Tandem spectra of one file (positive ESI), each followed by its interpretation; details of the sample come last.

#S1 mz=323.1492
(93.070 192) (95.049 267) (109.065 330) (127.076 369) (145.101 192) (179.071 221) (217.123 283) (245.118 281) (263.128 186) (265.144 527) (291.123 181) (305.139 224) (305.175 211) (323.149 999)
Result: Composition C17H23O6+; not identified further. (p = 1.00). Retention 7.5 min.
Peak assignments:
93.070 C7H9+
95.049 C6H7O+
109.065 C7H9O+
127.076 C7H11O2+
145.101 C11H13+
179.071 C10H11O3+
217.123 C14H17O2+
245.118 C15H17O3+ loss of C2H6O3
263.128 C15H19O4+ loss of C2H4O2
265.144 C15H21O4+ loss of C2H2O2
291.123 C16H19O5+ loss of CH4O
305.139 C17H21O5+ loss of H2O
323.149 precursor

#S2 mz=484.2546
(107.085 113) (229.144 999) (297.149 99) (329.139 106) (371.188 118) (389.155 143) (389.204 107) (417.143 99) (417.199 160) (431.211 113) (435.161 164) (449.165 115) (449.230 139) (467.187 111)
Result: Ion C24H38NO9+, likely [M+NH4]+ of C24H34O9; structure open. (p = 0.92). Retention 7.7 min.
Peak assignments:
107.085 C8H11+
229.144 C12H21O4+
389.204 C18H31NO8+•
417.199 C19H31NO9+•

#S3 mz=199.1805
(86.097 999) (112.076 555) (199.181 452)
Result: Composition C11H23N2O+; not identified further. (p = 0.99). Retention 7.8 min.
Peak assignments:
86.097 C5H12N+
112.076 C6H10NO+ loss of C5H13N
199.181 precursor

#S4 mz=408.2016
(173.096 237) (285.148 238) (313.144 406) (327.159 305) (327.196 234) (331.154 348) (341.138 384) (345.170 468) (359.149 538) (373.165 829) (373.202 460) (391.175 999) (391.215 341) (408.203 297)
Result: Ion C21H30NO7+, likely [M+NH4]+ of C21H26O7; structure open. (p = 0.94). Retention 7.8 min.
Peak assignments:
173.096 C12H13O+
285.148 C18H21O3+
313.144 C19H21O4+ loss of C2H9NO3
327.159 C20H23O4+ loss of CH7NO3
331.154 C19H23O5+ loss of C2H7NO2
341.138 C20H21O5+ loss of CH9NO2
345.170 C20H25O5+ loss of CH5NO2
359.149 C20H23O6+ loss of CH7NO
373.165 C21H25O6+ loss of H2O + NH3
391.175 C21H27O7+ loss of NH3
408.203 precursor

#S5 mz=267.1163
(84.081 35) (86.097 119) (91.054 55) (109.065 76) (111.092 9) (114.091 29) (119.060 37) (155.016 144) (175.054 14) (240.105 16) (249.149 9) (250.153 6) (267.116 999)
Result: Ion C13H19N2O2S+, likely [M+H]+ of C13H18N2O2S; structure open. Class: Benzene and substituted derivatives. (p = 0.98). Retention 8.0 min.
Peak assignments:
84.081 C5H10N+
86.097 C5H12N+
91.054 C7H7+
109.065 C7H9O+
111.092 C6H11N2+
114.091 C6H12NO+
119.060 C7H7N2+
155.016 C7H7O2S+
175.054 C6H11N2O2S+ loss of C7H8
240.105 C12H18NO2S+ loss of HCN
267.116 precursor
Possible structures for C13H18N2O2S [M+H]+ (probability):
13% Cc1ccc(S(=O)(=O)N=CN2CCCCC2)cc1
87% none of these

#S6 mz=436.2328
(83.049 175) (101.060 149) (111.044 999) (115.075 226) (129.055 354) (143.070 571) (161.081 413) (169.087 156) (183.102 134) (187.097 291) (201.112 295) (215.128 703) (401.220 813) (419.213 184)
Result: Composition C23H34NO7+; not identified further. (p = 0.99). Retention 8.4 min.
Peak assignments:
83.049 C5H7O+
101.060 C5H9O2+
111.044 C6H7O2+
115.075 C6H11O2+
129.055 C6H9O3+
143.070 C7H11O3+
161.081 C7H13O4+
169.087 C9H13O3+
183.102 C10H15O3+
187.097 C9H15O4+
201.112 C10H17O4+
215.128 C11H19O4+
401.220 C23H31NO5+•

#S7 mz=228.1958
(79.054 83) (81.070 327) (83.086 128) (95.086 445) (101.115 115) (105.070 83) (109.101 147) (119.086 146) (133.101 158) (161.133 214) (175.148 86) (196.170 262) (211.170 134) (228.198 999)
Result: Unassigned. Retention 8.4 min.

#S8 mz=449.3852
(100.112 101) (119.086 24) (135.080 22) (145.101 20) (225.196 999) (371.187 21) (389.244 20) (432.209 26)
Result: Composition C26H49N4O2+; not identified further. (p = 0.97). Retention 8.4 min.
Peak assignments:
100.112 C6H14N+
225.196 C13H25N2O+

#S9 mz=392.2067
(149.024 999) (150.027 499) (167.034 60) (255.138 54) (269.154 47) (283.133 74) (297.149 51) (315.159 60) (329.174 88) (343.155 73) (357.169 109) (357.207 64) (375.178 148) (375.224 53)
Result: Ion C21H30NO6+, likely [M+NH4]+ of C21H26O6; structure open. (p = 0.95). Retention 9.0 min.
Peak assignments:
149.024 C8H5O3+
167.034 C8H7O4+
255.138 C17H19O2+
269.154 C18H21O2+
283.133 C18H19O3+
297.149 C19H21O3+ loss of C2H9NO3
315.159 C19H23O4+ loss of C2H7NO2
329.174 C20H25O4+ loss of CH5NO2
343.155 C20H23O5+ loss of CH7NO
357.169 C21H25O5+ loss of H2O + NH3

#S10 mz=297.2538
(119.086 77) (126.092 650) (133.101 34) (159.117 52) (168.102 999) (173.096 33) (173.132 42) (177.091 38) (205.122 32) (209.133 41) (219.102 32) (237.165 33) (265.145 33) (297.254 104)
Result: Ion C17H33N2O2+, likely [M+H]+ of C17H32N2O2; structure open. (p = 0.90). Retention 9.0 min.
Peak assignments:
119.086 C9H11+
126.092 C7H12NO+
159.117 C12H15+
168.102 C9H14NO2+
297.254 precursor

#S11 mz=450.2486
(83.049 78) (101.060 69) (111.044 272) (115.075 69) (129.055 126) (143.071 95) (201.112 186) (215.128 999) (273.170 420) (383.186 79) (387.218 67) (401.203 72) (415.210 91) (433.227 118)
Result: Ion C24H36NO7+, likely [M+NH4]+ of C24H32O7; structure open. (p = 0.93). Retention 9.1 min.
Peak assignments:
83.049 C5H7O+
101.060 C5H9O2+
111.044 C6H7O2+
115.075 C6H11O2+
129.055 C6H9O3+
143.071 C7H11O3+
201.112 C10H17O4+
215.128 C11H19O4+
273.170 C14H25O5+
383.186 C23H27O5+ loss of CH9NO2
387.218 C23H31O5+ loss of CH5NO2

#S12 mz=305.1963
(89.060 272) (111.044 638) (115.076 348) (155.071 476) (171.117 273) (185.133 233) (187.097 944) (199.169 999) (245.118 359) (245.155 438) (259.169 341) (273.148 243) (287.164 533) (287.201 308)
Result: Ion C15H29O6+, likely [M+H]+ of C15H28O6; structure open. Class: Fatty Acyls. (p = 0.95). Retention 9.3 min.
Peak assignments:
89.060 C4H9O2+
111.044 C6H7O2+
115.076 C6H11O2+
155.071 C8H11O3+
171.117 C13H15+
185.133 C14H17+
187.097 C9H15O4+
199.169 C12H23O2+

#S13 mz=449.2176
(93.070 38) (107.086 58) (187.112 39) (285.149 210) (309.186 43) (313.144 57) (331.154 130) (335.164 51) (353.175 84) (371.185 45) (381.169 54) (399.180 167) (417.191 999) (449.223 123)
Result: Ion C24H33O8+, likely [M+H]+ of C24H32O8; structure open. (p = 0.93). Retention 9.3 min.
Peak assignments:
107.086 C8H11+
285.149 C18H21O3+
309.186 C21H25O2+
313.144 C19H21O4+
331.154 C19H23O5+
335.164 C22H23O3+
353.175 C22H25O4+ loss of C2H8O4
371.185 C22H27O5+ loss of C2H6O3
381.169 C23H25O5+ loss of CH8O3
399.180 C23H27O6+ loss of CH6O2
417.191 C23H29O7+ loss of CH4O

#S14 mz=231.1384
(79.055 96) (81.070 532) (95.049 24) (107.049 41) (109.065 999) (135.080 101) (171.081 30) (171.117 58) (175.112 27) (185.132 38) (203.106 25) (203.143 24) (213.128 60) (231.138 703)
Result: Composition C15H19O2+; not identified further. (p = 1.00). Retention 9.3 min.
Peak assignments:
79.055 C6H7+
81.070 C6H9+
107.049 C7H7O+
109.065 C7H9O+
135.080 C9H11O+ loss of C6H8O
171.117 C13H15+ loss of C2H4O2
213.128 C15H17O+ loss of H2O
231.138 precursor

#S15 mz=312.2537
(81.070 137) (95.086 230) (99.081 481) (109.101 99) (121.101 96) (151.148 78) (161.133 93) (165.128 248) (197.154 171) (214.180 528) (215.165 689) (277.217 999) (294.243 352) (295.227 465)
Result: Composition C18H34NO3+; not identified further. (p = 0.99). Retention 9.4 min.
Peak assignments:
81.070 C6H9+
95.086 C7H11+
99.081 C6H11O+
109.101 C8H13+
121.101 C9H13+
151.148 C11H19+
161.133 C12H17+
165.128 C11H17O+
197.154 C12H21O2+
214.180 C12H24NO2+ loss of C6H10O
215.165 C12H23O3+ loss of C6H11N
277.217 C18H29O2+ loss of H2O + NH3
294.243 C18H32NO2+ loss of H2O
295.227 C18H31O3+ loss of NH3

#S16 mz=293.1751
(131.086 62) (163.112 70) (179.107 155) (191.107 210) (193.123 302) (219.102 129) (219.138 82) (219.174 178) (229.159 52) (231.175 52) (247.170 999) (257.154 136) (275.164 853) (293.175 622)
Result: Level 3: related to the [M+H]+ ion of Terrecyclic Acid, C=C1C(=O)CC2C3CCC(C(=O)O)C12CC3(C)C, with +C2H4O (+44.0262 Da). (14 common, 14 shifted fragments) That gives C17H24O4 ([M+H]+). The scaffold is a hypothesis. Retention 9.8 min.
Peak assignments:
131.086 C10H11+
163.112 C11H15O+
191.107 C12H15O2+
219.102 C13H15O3+ loss of C4H10O
219.138 C14H19O2+ loss of C3H6O2
219.174 C15H23O+ loss of C2H2O3
229.159 C16H21O+ loss of CH2O2 + H2O
231.175 C16H23O+ loss of CH2O3
247.170 C16H23O2+ loss of CH2O2
257.154 C17H21O2+ loss of 2 H2O
275.164 C17H23O3+ loss of H2O
293.175 precursor

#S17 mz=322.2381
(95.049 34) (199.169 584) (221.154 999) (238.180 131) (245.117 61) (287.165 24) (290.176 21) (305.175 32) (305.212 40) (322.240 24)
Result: Best ion formula, uncertain: C19H32NO3+. (p = 0.80). Retention 9.8 min.
Peak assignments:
199.169 C12H23O2+
221.154 C14H21O2+
238.180 C14H24NO2+ loss of C5H8O
322.240 precursor

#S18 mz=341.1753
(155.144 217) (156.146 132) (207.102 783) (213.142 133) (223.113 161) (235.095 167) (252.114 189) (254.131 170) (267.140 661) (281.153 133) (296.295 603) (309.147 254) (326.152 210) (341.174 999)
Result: Composition C21H25O4+; not identified further. (p = 0.98). Retention 9.8 min.
Peak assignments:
155.144 C10H19O+
207.102 C12H15O3+
252.114 C17H16O2+•
254.131 C17H18O2+•
281.153 C19H21O2+ loss of C2H4O2
326.152 C20H22O4+•
341.174 precursor

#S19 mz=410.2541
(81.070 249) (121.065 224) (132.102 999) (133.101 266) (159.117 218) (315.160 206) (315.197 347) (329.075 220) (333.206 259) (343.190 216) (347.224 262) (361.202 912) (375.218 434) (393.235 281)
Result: Composition C22H36NO6+; not identified further. (p = 1.00). Retention 9.9 min.
Peak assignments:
81.070 C6H9+
121.065 C8H9O+
133.101 C10H13+
159.117 C12H15+
315.160 C19H23O4+ loss of C3H13NO2
315.197 C20H27O3+ loss of C2H9NO3
333.206 C20H29O4+ loss of C2H7NO2
343.190 C21H27O4+ loss of CH9NO2
361.202 C21H29O5+ loss of CH7NO
375.218 C22H31O5+ loss of H2O + NH3

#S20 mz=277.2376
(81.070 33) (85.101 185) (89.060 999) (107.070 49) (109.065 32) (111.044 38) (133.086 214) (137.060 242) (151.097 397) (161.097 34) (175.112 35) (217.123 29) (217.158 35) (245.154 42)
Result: Ion C15H33O4+, likely [M+H]+ of C15H32O4; structure open. (p = 0.98). Retention 9.9 min.
Peak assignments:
85.101 C6H13+
107.070 C4H11O3+
151.097 C6H15O4+
Possible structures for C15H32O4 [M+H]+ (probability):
44% 2-[2-(2-nonoxyethoxy)ethoxy]ethanol, CCCCCCCCCOCCOCCOCCO
56% none of these

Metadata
Source given for the study: Ocean Environmental Samples
Acquired on: Q Exactive
Study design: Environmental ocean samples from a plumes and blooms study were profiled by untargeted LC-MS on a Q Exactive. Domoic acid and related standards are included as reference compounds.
Sample: method: Q Exactive LC-MS
Title: 220420 PlumesBlooms EnvMetabOrbi
Tags: Ocean
Repository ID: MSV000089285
